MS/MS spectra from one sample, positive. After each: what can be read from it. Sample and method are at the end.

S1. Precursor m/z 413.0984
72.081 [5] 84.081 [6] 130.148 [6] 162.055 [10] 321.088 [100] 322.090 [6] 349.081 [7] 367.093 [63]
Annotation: Assigned ions: 367.093 C19H15N2O6+, 321.088 C18H13N2O4+. Ion C20H17N2O8+; neutral C20H16N2O8, RDBE 14; structure open. Eluted at 82 s.

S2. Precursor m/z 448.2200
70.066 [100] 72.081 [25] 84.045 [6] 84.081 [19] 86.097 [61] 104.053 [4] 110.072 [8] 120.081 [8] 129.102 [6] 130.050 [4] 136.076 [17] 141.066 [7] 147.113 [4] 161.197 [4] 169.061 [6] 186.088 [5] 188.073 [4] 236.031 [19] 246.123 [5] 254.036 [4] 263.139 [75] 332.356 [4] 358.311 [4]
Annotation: Fragment formulas: 263.139 C14H19N2O3+, 236.031 C9H6N3O5+, 86.097 C5H12N+, 84.081 C5H10N+, 72.081 C4H10N+, 70.066 C4H8N+. Ion C21H30N5O6+, likely [M+H]+ of C21H29N5O6; structure open. Likely class: Polypeptides. Eluted at 138 s.
Ranked candidates for C21H29N5O6 [M+H]+: 13% CC(NC(=O)C(N)CC(N)=O)C(=O)N1CCCC1C(=O)NC(Cc1ccccc1)C(=O)O (in silico); 10% NCC(=O)NC(CCC(N)=O)C(=O)N1CCCC1C(=O)NC(Cc1ccccc1)C(=O)O; 77% something else

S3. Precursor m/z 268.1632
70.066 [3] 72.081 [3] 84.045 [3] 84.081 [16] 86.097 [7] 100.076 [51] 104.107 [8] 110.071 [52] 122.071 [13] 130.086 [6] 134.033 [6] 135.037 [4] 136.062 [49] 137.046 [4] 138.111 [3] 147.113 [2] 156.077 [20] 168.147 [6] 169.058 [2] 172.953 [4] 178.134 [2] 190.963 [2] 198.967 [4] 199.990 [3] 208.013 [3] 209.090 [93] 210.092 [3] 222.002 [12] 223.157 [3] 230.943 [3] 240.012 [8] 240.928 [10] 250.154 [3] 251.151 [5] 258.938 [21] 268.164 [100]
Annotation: The ion is C11H23N3NaO3+. Likely class: Carboxylic acids and derivatives. This ion alone may not settle the call. Eluted at 15 s.

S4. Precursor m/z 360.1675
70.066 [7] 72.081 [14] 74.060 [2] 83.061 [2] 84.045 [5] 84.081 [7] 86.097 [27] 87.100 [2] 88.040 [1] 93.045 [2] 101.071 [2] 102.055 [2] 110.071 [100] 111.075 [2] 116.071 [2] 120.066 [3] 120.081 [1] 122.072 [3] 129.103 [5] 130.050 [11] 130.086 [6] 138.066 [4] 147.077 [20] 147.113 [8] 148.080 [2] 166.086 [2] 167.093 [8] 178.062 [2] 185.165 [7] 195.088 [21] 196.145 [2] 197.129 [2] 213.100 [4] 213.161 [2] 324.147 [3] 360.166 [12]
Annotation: The ion is C17H22N5O4+. This ion alone may not settle the call. Eluted at 27 s.

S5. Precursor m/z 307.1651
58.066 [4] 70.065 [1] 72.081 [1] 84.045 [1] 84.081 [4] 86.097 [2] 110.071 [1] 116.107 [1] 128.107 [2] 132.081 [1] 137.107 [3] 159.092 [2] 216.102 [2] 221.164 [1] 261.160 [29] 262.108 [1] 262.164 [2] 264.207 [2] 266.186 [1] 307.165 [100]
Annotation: Peaks explained: 261.160 C15H21N2O2+, 58.066 C3H8N+. The ion is C16H23N2O4+. Eluted at 32 s.

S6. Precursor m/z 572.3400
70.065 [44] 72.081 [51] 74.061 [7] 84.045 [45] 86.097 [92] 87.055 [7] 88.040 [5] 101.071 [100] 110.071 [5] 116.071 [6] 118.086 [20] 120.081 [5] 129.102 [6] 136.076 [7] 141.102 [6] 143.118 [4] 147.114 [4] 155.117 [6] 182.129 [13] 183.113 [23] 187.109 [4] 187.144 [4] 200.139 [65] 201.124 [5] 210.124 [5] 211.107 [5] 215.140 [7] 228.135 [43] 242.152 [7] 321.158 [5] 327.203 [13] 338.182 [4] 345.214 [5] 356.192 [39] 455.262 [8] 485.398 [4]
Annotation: Fragments: 200.139 C9H18N3O2+, 101.071 C4H9N2O+, 86.097 C5H12N+, 84.045 C4H6NO+, 72.081 C4H10N+, 70.065 C4H8N+. Ion C25H46N7O8+, likely [M+H]+ of C25H45N7O8; structure open. Eluted at 160 s.

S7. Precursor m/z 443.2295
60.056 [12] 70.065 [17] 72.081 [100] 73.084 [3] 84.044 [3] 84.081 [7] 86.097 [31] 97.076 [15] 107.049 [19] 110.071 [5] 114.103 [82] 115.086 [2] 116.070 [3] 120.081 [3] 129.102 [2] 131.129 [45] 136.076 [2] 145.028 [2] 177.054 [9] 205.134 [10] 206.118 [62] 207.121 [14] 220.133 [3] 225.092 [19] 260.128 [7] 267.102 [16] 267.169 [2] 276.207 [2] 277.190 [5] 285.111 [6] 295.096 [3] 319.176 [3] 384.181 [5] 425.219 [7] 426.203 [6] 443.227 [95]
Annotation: Fragment formulas: 206.118 C12H16NO2+, 114.103 C5H12N3+, 72.081 C4H10N+. Ion C23H31N4O5+, likely [M+H]+ of C23H30N4O5; structure open. Eluted at 180 s.

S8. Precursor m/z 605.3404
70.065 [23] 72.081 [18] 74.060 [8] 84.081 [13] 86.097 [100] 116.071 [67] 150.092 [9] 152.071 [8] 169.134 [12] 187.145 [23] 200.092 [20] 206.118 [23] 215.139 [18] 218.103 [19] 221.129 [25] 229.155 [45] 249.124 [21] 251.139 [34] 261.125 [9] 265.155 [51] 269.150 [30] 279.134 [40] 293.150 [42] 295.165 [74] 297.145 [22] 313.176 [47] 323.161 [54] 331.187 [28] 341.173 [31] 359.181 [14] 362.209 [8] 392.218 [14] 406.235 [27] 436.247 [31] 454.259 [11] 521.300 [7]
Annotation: Ion C27H49N4O11+, likely [M+H]+ of C27H48N4O11; structure open. Likely class: Carboxylic acids and derivatives. Eluted at 163 s.

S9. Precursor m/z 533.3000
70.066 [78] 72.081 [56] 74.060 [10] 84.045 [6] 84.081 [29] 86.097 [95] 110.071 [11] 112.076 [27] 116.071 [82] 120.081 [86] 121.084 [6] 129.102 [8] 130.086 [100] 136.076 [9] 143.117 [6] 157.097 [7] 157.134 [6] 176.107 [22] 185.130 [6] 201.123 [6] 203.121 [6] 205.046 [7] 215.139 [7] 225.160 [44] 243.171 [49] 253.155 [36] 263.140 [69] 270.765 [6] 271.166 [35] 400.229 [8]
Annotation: Peaks explained: 130.086 C6H12NO2+, 120.081 C8H10N+, 116.071 C5H10NO2+, 86.097 C5H12N+. Ion C27H41N4O7+, likely [M+H]+ of C27H40N4O7; structure open. Eluted at 180 s.

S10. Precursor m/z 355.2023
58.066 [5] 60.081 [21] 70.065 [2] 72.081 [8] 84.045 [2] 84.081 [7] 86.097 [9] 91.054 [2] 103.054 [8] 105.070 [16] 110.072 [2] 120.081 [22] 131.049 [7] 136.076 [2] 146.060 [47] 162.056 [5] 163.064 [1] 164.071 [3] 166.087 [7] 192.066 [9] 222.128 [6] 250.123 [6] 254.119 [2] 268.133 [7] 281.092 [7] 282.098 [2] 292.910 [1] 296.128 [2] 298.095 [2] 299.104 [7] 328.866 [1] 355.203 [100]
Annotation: Main product ions: 146.060 C9H8NO+, 120.081 C8H10N+, 60.081 C3H10N+. Ion C21H27N2O3+, likely [M]+ of C21H27N2O3; structure open. Likely class: Carboxylic acids and derivatives. Eluted at 178 s.
Ranked candidates for C21H27N2O3 [M]+: 22% C[N+](C)(C)C(Cc1ccccc1)C(=O)NC(Cc1ccccc1)C(=O)O (in silico); 78% something else

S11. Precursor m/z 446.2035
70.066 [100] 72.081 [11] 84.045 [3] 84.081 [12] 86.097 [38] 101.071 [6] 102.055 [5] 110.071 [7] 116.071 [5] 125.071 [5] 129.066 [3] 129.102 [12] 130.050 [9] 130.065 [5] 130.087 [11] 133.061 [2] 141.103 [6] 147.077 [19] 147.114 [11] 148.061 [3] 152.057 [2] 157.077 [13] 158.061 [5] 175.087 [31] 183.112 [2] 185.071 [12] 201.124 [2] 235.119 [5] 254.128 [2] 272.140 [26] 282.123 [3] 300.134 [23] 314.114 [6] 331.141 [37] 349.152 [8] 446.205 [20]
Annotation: Fragments: 331.141 C16H19N4O4+, 86.097 C5H12N+, 70.066 C4H8N+. Ion C21H28N5O6+, likely [M+H]+ of C21H27N5O6; structure open. Eluted at 23 s.

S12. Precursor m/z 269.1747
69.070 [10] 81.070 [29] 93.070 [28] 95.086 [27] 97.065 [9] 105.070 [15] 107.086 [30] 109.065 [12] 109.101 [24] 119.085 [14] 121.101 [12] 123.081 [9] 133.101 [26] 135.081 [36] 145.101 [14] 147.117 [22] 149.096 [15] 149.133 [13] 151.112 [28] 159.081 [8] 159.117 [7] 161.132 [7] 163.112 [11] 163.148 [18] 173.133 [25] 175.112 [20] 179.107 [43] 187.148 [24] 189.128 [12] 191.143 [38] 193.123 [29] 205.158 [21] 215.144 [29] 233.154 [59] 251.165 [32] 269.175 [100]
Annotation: Peaks explained: 251.165 C15H23O3+, 233.154 C15H21O2+, 191.143 C13H19O+, 135.081 C9H11O+. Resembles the [M+H]+ spectrum of Verrucarol (CC1=CC2OC3CC(O)C(C)(C2(CO)CC1)C31CO1, m/z 267.1591); the precursor differs by +H2. 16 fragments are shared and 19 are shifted. That gives C15H24O4 ([M+H]+). The link is tentative. Eluted at 135 s.

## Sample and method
Sample origin: Mus musculus
Mass spectrometer: Q Exactive
Extract: methanol-water (1:1)
Method: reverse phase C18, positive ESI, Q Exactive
Dataset: ABX 3D Mouse Plates 1-16
Keywords: 3DMouse
